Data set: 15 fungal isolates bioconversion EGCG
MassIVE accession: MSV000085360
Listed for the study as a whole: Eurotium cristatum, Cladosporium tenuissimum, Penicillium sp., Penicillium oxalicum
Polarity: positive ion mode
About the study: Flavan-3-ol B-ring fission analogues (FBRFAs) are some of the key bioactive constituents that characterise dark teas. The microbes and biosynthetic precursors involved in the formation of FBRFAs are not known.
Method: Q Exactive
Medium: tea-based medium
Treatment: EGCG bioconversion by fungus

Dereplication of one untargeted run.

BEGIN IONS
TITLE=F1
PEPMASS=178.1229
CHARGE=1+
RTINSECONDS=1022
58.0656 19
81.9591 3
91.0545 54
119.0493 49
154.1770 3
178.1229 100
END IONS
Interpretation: Ion C11H16NO+, likely [M+H]+ of C11H15NO; structure open. Confidence 0.94.
Fragment ions: 178.1229 = C11H16NO+ (precursor) | 119.0493 = C8H7O+ loss of C3H9N | 91.0545 = C7H7+ loss of C4H9NO | 58.0656 = C3H8N+

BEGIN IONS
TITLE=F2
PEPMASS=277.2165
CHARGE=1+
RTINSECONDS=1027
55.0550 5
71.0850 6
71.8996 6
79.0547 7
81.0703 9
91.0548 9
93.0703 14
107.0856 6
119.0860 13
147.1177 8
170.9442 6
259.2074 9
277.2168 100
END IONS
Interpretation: The ion is C18H29O2+. Confidence 1.00.
Chance of each structure for C18H28O2 [M+H]+: Bolandiol, CC12CCC3C4CCC(O)C=C4CCC3C1CCC2O, p=30% | other, p=70%
Fragment ions: 277.2168 = C18H29O2+ (precursor) | 147.1177 = C11H15+ | 119.0860 = C9H11+ | 107.0856 = C8H11+ | 93.0703 = C7H9+ | 91.0548 = C7H7+ | 81.0703 = C6H9+ | 79.0547 = C6H7+ | 71.0850 = C5H11+ | 55.0550 = C4H7+

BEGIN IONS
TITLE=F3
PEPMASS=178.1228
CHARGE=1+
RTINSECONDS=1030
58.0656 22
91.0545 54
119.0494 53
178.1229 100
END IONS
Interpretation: The ion is C11H16NO+. Confidence 1.00.
Chance of each structure for C11H16NO [M]+: (3-formylphenyl)methyl-trimethylazanium, C[N+](C)(C)Cc1cccc(C=O)c1, p=26% | (2-formylphenyl)methyl-trimethylazanium, C[N+](C)(C)Cc1ccccc1C=O, p=26% | trimethyl(phenacyl)azanium, C[N+](C)(C)CC(=O)c1ccccc1, p=16% | (4-formylphenyl)methyl-trimethylazanium, C[N+](C)(C)Cc1ccc(C=O)cc1, p=4% | other, p=28%
Fragment ions: 178.1229 = C11H16NO+ (precursor) | 119.0494 = C8H7O+ loss of C3H9N | 91.0545 = C7H7+ loss of C4H9NO | 58.0656 = C3H8N+

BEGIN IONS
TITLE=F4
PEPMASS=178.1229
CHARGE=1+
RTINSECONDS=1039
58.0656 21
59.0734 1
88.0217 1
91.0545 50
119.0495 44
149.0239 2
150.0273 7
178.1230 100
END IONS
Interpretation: The ion is C11H16NO+. Confidence 1.00.
Chance of each structure for C11H16NO [M]+: (3-formylphenyl)methyl-trimethylazanium, C[N+](C)(C)Cc1cccc(C=O)c1, p=26% | (2-formylphenyl)methyl-trimethylazanium, C[N+](C)(C)Cc1ccccc1C=O, p=26% | trimethyl(phenacyl)azanium, C[N+](C)(C)CC(=O)c1ccccc1, p=16% | (4-formylphenyl)methyl-trimethylazanium, C[N+](C)(C)Cc1ccc(C=O)cc1, p=4% | other, p=28%
Fragment ions: 178.1230 = C11H16NO+ (precursor) | 119.0495 = C8H7O+ loss of C3H9N | 91.0545 = C7H7+ loss of C4H9NO | 58.0656 = C3H8N+

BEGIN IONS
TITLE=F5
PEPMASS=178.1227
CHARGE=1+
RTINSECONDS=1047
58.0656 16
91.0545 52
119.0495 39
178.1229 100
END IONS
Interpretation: The ion is C11H16NO+. Confidence 1.00.
Chance of each structure for C11H16NO [M]+: (3-formylphenyl)methyl-trimethylazanium, C[N+](C)(C)Cc1cccc(C=O)c1, p=26% | (2-formylphenyl)methyl-trimethylazanium, C[N+](C)(C)Cc1ccccc1C=O, p=26% | trimethyl(phenacyl)azanium, C[N+](C)(C)CC(=O)c1ccccc1, p=16% | (4-formylphenyl)methyl-trimethylazanium, C[N+](C)(C)Cc1ccc(C=O)cc1, p=4% | other, p=28%
Fragment ions: 178.1229 = C11H16NO+ (precursor) | 119.0495 = C8H7O+ loss of C3H9N | 91.0545 = C7H7+ loss of C4H9NO | 58.0656 = C3H8N+

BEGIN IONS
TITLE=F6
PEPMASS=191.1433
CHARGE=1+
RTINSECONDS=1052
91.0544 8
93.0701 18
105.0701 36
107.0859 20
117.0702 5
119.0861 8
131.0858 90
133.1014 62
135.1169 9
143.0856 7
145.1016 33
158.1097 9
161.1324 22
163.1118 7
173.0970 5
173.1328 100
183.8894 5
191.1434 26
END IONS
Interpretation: The ion is C13H19O+. Confidence 1.00.
Fragment ions: 191.1434 = C13H19O+ (precursor) | 173.1328 = C13H17+ loss of H2O | 163.1118 = C11H15O+ loss of C2H4 | 161.1324 = C12H17+ loss of CH2O | 145.1016 = C11H13+ loss of C2H6O | 143.0856 = C11H11+ loss of C2H8O | 135.1169 = C10H15+ loss of C3H4O | 133.1014 = C10H13+ loss of C3H6O | 131.0858 = C10H11+ loss of C3H8O | 119.0861 = C9H11+ loss of C4H8O | 117.0702 = C9H9+ loss of C4H10O | 107.0859 = C8H11+ loss of C5H8O | 105.0701 = C8H9+ loss of C5H10O | 93.0701 = C7H9+ loss of C6H10O | 91.0544 = C7H7+

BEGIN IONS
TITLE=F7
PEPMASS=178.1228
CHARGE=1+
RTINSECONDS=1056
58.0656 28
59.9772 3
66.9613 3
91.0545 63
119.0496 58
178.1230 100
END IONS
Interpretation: The ion is C11H16NO+. Confidence 1.00.
Chance of each structure for C11H16NO [M]+: (3-formylphenyl)methyl-trimethylazanium, C[N+](C)(C)Cc1cccc(C=O)c1, p=26% | (2-formylphenyl)methyl-trimethylazanium, C[N+](C)(C)Cc1ccccc1C=O, p=26% | trimethyl(phenacyl)azanium, C[N+](C)(C)CC(=O)c1ccccc1, p=16% | (4-formylphenyl)methyl-trimethylazanium, C[N+](C)(C)Cc1ccc(C=O)cc1, p=4% | other, p=28%
Fragment ions: 178.1230 = C11H16NO+ (precursor) | 119.0496 = C8H7O+ loss of C3H9N | 91.0545 = C7H7+ loss of C4H9NO | 58.0656 = C3H8N+

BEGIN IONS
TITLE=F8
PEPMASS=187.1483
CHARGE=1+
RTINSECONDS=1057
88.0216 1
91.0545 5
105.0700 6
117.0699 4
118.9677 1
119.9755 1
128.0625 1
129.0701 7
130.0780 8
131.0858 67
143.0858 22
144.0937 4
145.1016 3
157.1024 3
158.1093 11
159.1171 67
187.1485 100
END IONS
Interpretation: The ion is C14H19+. Confidence 0.99.
Fragment ions: 187.1485 = C14H19+ (precursor) | 159.1171 = C12H15+ loss of C2H4 | 158.1093 = C12H14+• | 157.1024 = C12H13+ loss of C2H6 | 143.0858 = C11H11+ loss of C3H8 | 131.0858 = C10H11+ loss of C4H8 | 130.0780 = C10H10+• | 129.0701 = C10H9+ loss of C4H10 | 117.0699 = C9H9+ loss of C5H10 | 105.0700 = C8H9+ loss of C6H10 | 91.0545 = C7H7+ loss of C7H12

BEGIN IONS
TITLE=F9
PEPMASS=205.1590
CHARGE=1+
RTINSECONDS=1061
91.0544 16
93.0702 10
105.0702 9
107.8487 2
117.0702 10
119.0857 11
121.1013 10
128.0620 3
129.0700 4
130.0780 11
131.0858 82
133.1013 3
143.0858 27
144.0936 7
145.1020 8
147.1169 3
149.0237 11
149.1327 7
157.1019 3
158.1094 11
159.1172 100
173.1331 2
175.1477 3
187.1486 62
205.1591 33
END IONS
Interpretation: The ion is C14H21O+. Confidence 1.00.
Fragment ions: 205.1591 = C14H21O+ (precursor) | 187.1486 = C14H19+ loss of H2O | 159.1172 = C12H15+ loss of C2H6O | 158.1094 = C12H14+• | 149.1327 = C11H17+ loss of C3H4O | 145.1020 = C11H13+ loss of C3H8O | 143.0858 = C11H11+ loss of C3H10O | 131.0858 = C10H11+ loss of C4H10O | 130.0780 = C10H10+• | 121.1013 = C9H13+ loss of C5H8O | 119.0857 = C9H11+ loss of C5H10O | 117.0702 = C9H9+ loss of C5H12O | 105.0702 = C8H9+ | 93.0702 = C7H9+ | 91.0544 = C7H7+

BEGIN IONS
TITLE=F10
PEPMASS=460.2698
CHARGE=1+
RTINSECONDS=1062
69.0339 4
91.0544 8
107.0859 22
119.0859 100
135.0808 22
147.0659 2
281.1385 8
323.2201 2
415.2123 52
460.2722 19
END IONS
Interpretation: Formula only (level 4): ion C26H38NO6+; adduct uncertain.
Fragment ions: 460.2722 = C26H38NO6+ (precursor) | 415.2123 = C24H31O6+ loss of C2H7N | 281.1385 = C15H21O5+ | 135.0808 = C9H11O+ | 119.0859 = C9H11+ | 107.0859 = C8H11+ | 91.0544 = C7H7+

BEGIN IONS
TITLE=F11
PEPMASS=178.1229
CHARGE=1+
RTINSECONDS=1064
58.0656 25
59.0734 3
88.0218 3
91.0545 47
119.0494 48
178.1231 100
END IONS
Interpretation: The ion is C11H16NO+. Class: Benzene and substituted derivatives. Confidence 1.00.
Chance of each structure for C11H16NO [M]+: (3-formylphenyl)methyl-trimethylazanium, C[N+](C)(C)Cc1cccc(C=O)c1, p=26% | (2-formylphenyl)methyl-trimethylazanium, C[N+](C)(C)Cc1ccccc1C=O, p=26% | trimethyl(phenacyl)azanium, C[N+](C)(C)CC(=O)c1ccccc1, p=16% | (4-formylphenyl)methyl-trimethylazanium, C[N+](C)(C)Cc1ccc(C=O)cc1, p=4% | other, p=28%
Fragment ions: 178.1231 = C11H16NO+ (precursor) | 119.0494 = C8H7O+ loss of C3H9N | 91.0545 = C7H7+ loss of C4H9NO | 58.0656 = C3H8N+

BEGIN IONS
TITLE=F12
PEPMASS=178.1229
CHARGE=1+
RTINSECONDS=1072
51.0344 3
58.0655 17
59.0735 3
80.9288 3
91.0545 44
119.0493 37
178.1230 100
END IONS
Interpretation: The ion is C11H16NO+. Confidence 1.00.
Chance of each structure for C11H16NO [M]+: (3-formylphenyl)methyl-trimethylazanium, C[N+](C)(C)Cc1cccc(C=O)c1, p=26% | (2-formylphenyl)methyl-trimethylazanium, C[N+](C)(C)Cc1ccccc1C=O, p=26% | trimethyl(phenacyl)azanium, C[N+](C)(C)CC(=O)c1ccccc1, p=16% | (4-formylphenyl)methyl-trimethylazanium, C[N+](C)(C)Cc1ccc(C=O)cc1, p=4% | other, p=28%
Fragment ions: 178.1230 = C11H16NO+ (precursor) | 119.0493 = C8H7O+ loss of C3H9N | 91.0545 = C7H7+ loss of C4H9NO | 58.0655 = C3H8N+
